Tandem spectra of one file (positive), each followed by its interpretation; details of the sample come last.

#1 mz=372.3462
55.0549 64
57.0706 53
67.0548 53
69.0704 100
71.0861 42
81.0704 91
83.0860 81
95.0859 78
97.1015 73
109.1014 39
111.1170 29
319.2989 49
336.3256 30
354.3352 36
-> The ion is C22H46NO3+. Eluted at 180 s.
Annotated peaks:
- 55.0549 C4H7+
- 57.0706 C4H9+
- 67.0548 C5H7+
- 69.0704 C5H9+
- 71.0861 C5H11+
- 81.0704 C6H9+
- 83.0860 C6H11+
- 95.0859 C7H11+
- 97.1015 C7H13+
- 109.1014 C8H13+
- 111.1170 C8H15+
- 319.2989 C22H39O+ (loss of 2 H2O + NH3)
- 336.3256 C22H42NO+ (loss of 2 H2O)

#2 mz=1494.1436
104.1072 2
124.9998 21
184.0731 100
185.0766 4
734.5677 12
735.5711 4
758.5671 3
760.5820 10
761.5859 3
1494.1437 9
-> Unknown. Eluted at 216 s.

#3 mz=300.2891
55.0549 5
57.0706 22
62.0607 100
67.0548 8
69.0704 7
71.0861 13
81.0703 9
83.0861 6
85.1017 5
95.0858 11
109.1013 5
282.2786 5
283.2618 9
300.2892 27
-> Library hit: Palmitoylethanolamide; C18H37NO2; [M+H]+; C(O)CNC(=O)CCCCCCCCCCCCCCC. The spectrum does not place double bonds or branches. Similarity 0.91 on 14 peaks. Eluted at 189 s.
Annotated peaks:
- 55.0549 C4H7+
- 57.0706 C4H9+
- 62.0607 C2H8NO+
- 67.0548 C5H7+
- 69.0704 C5H9+
- 71.0861 C5H11+
- 81.0703 C6H9+
- 83.0861 C6H11+
- 85.1017 C6H13+
- 95.0858 C7H11+
- 109.1013 C8H13+ (loss of C10H25NO2)
- 282.2786 C18H36NO+ (loss of H2O)
- 300.2892 C18H38NO2+ (precursor)

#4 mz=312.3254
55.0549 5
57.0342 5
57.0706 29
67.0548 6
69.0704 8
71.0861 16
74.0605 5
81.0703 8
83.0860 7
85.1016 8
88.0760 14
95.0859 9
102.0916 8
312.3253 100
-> Likely formula C20H41NO ([M+H]+, ion C20H42NO+). Eluted at 211 s.
Annotated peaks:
- 55.0549 C4H7+
- 57.0342 C3H5O+
- 57.0706 C4H9+
- 67.0548 C5H7+
- 69.0704 C5H9+
- 71.0861 C5H11+
- 74.0605 C3H8NO+
- 81.0703 C6H9+
- 83.0860 C6H11+
- 85.1016 C6H13+
- 88.0760 C4H10NO+
- 95.0859 C7H11+
- 102.0916 C5H12NO+
- 312.3253 C20H42NO+ (precursor)
Candidates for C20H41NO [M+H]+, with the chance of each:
- Icosanamide, CCCCCCCCCCCCCCCCCCCC(N)=O: 14%
- none of these: 86%

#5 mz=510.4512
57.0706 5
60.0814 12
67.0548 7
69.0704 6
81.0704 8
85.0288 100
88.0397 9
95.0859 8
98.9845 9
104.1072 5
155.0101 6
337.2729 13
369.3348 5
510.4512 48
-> Lipid: CAR 24:1 (C31H59NO4, [M+H]+). Double-bond position and branching are not determined. Eluted at 200 s.
Annotated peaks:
- 57.0706 C4H9+
- 60.0814 C3H10N+
- 67.0548 C5H7+
- 69.0704 C5H9+
- 81.0704 C6H9+
- 85.0288 C4H5O2+
- 88.0397 C3H6NO2+
- 95.0859 C7H11+
- 104.1072 C5H14NO+
- 337.2729 C21H37O3+ (loss of C10H23NO)
- 510.4512 C31H60NO4+ (precursor)

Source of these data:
Source: Mus musculus
Acquired on: Q Exactive Plus
Strain: C3H/HeJ
Health: acute Chagas disease
Treatment: infected, carnitine
Method: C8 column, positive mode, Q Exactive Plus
Time: 17 days after infection
Material: oesophagus
Data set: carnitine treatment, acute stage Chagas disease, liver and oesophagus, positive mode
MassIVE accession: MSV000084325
